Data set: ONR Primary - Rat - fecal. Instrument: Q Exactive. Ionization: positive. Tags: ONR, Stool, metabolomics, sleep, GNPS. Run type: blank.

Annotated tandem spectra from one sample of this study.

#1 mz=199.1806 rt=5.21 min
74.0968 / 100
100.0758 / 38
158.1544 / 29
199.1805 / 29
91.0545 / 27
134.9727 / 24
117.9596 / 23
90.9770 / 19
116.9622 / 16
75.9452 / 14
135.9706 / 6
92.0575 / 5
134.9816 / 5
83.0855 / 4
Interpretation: C11H23N2O+; most likely C11H22N2O as [M+H]+. No structure assigned. Class: Organic carbonic acids and derivatives.
Peak formulas, by exact mass: 74.0968 C4H12N+; 83.0855 C6H11+; 91.0545 C7H7+; 100.0758 C5H10NO+ (loss of C6H13N); 158.1544 C9H20NO+ (loss of C2H3N); 199.1805 C11H23N2O+ (precursor)
Structure candidates for C11H22N2O [M+H]+, most likely first: 38% 3-cyclohexyl-1,1-diethylurea, CCN(CC)C(=O)NC1CCCCC1; 62% something else

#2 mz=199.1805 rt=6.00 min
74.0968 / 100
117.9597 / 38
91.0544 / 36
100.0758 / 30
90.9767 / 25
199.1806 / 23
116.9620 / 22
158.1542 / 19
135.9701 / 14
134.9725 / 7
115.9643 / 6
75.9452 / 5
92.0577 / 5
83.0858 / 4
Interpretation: C11H23N2O+; most likely C11H22N2O as [M+H]+. No structure assigned. Class: Organic carbonic acids and derivatives.
Peak formulas, by exact mass: 74.0968 C4H12N+; 83.0858 C6H11+; 91.0544 C7H7+; 100.0758 C5H10NO+ (loss of C6H13N); 158.1542 C9H20NO+ (loss of C2H3N); 199.1806 C11H23N2O+ (precursor)
Structure candidates for C11H22N2O [M+H]+, most likely first: 38% 3-cyclohexyl-1,1-diethylurea, CCN(CC)C(=O)NC1CCCCC1; 62% something else

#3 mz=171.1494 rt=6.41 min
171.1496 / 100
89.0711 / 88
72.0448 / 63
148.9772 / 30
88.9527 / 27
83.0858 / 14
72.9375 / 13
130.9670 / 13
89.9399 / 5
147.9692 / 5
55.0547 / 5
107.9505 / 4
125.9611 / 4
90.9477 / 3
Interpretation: Composition C9H19N2O+; not identified further.
Peak formulas, by exact mass: 55.0547 C4H7+; 72.0448 C3H6NO+ (loss of C6H13N); 83.0858 C6H11+ (loss of C3H8N2O); 89.0711 C3H9N2O+ (loss of C6H10); 171.1496 C9H19N2O+ (precursor)
Structure candidates for C9H18N2O [M+H]+, most likely first: 38% 3-Cyclohexyl-1,1-dimethylurea, CN(C)C(=O)NC1CCCCC1; 62% something else

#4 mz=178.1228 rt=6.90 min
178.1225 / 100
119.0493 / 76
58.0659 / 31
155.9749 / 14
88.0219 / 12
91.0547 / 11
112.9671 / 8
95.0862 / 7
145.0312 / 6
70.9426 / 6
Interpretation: Composition C11H16NO+; not identified further.
Peak formulas, by exact mass: 58.0659 C3H8N+; 91.0547 C7H7+ (loss of C4H9NO); 95.0862 C7H11+ (loss of C4H5NO); 119.0493 C8H7O+ (loss of C3H9N); 178.1225 C11H16NO+ (precursor)
Structure candidates for C11H16NO [M]+, most likely first: 17% (3-formylphenyl)methyl-trimethylazanium, C[N+](C)(C)Cc1cccc(C=O)c1; 17% (2-formylphenyl)methyl-trimethylazanium, C[N+](C)(C)Cc1ccccc1C=O; 16% trimethyl(phenacyl)azanium, C[N+](C)(C)CC(=O)c1ccccc1; 4% (4-formylphenyl)methyl-trimethylazanium, C[N+](C)(C)Cc1ccc(C=O)cc1; 46% something else

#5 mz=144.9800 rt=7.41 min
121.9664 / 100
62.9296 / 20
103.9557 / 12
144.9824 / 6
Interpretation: Not annotated.

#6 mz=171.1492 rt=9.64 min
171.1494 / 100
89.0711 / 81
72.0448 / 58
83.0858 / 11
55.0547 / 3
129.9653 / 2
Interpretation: C9H19N2O+; most likely C9H18N2O as [M+H]+. No structure assigned.
Peak formulas, by exact mass: 55.0547 C4H7+; 72.0448 C3H6NO+ (loss of C6H13N); 83.0858 C6H11+ (loss of C3H8N2O); 89.0711 C3H9N2O+ (loss of C6H10); 171.1494 C9H19N2O+ (precursor)
Structure candidates for C9H18N2O [M+H]+, most likely first: 28% 3-Cyclohexyl-1,1-dimethylurea, CN(C)C(=O)NC1CCCCC1; 72% something else

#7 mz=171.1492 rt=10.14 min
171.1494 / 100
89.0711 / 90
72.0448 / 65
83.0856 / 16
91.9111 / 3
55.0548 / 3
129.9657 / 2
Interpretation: C9H19N2O+; most likely C9H18N2O as [M+H]+. No structure assigned.
Peak formulas, by exact mass: 72.0448 C3H6NO+ (loss of C6H13N); 83.0856 C6H11+ (loss of C3H8N2O); 89.0711 C3H9N2O+ (loss of C6H10); 171.1494 C9H19N2O+ (precursor)
Structure candidates for C9H18N2O [M+H]+, most likely first: 28% 3-Cyclohexyl-1,1-dimethylurea, CN(C)C(=O)NC1CCCCC1; 72% something else

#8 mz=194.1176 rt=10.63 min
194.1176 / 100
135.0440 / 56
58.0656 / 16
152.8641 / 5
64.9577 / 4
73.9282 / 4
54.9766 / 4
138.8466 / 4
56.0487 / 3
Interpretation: Composition C11H16NO2+; not identified further.
Peak formulas, by exact mass: 56.0487 C3H6N+; 58.0656 C3H8N+; 135.0440 C8H7O2+ (loss of C3H9N); 194.1176 C11H16NO2+ (precursor)
Structure candidates for C11H16NO2 [M]+, most likely first: 21% (4-carboxyphenyl)methyl-trimethylazanium, C[N+](C)(C)Cc1ccc(C(=O)O)cc1; 19% (3-carboxyphenyl)methyl-trimethylazanium, C[N+](C)(C)Cc1cccc(C(=O)O)c1; 60% something else

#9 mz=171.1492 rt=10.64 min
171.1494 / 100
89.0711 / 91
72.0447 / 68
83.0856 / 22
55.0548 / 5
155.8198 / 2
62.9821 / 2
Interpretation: C9H19N2O+; most likely C9H18N2O as [M+H]+. No structure assigned.
Peak formulas, by exact mass: 55.0548 C4H7+; 72.0447 C3H6NO+ (loss of C6H13N); 83.0856 C6H11+ (loss of C3H8N2O); 89.0711 C3H9N2O+ (loss of C6H10); 171.1494 C9H19N2O+ (precursor)
Structure candidates for C9H18N2O [M+H]+, most likely first: 28% 3-Cyclohexyl-1,1-dimethylurea, CN(C)C(=O)NC1CCCCC1; 72% something else

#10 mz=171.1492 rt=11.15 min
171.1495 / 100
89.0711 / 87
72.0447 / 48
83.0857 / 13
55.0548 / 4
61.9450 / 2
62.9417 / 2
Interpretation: C9H19N2O+; most likely C9H18N2O as [M+H]+. No structure assigned.
Peak formulas, by exact mass: 55.0548 C4H7+; 72.0447 C3H6NO+ (loss of C6H13N); 83.0857 C6H11+ (loss of C3H8N2O); 89.0711 C3H9N2O+ (loss of C6H10); 171.1495 C9H19N2O+ (precursor)
Structure candidates for C9H18N2O [M+H]+, most likely first: 28% 3-Cyclohexyl-1,1-dimethylurea, CN(C)C(=O)NC1CCCCC1; 72% something else

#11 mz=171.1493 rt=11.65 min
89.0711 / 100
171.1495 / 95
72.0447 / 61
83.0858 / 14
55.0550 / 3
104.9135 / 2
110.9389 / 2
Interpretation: C9H19N2O+; most likely C9H18N2O as [M+H]+. No structure assigned.
Peak formulas, by exact mass: 72.0447 C3H6NO+ (loss of C6H13N); 83.0858 C6H11+ (loss of C3H8N2O); 89.0711 C3H9N2O+ (loss of C6H10); 171.1495 C9H19N2O+ (precursor)
Structure candidates for C9H18N2O [M+H]+, most likely first: 28% 3-Cyclohexyl-1,1-dimethylurea, CN(C)C(=O)NC1CCCCC1; 72% something else

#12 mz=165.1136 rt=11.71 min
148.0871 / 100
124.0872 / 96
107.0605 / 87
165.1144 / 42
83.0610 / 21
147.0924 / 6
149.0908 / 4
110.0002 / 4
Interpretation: Composition C8H13N4+; not identified further.
Peak formulas, by exact mass: 83.0610 C4H7N2+ (loss of C4H6N2); 107.0605 C6H7N2+ (loss of C2H6N2); 124.0872 C6H10N3+ (loss of C2H3N); 148.0871 C8H10N3+ (loss of NH3); 165.1144 C8H13N4+ (precursor)
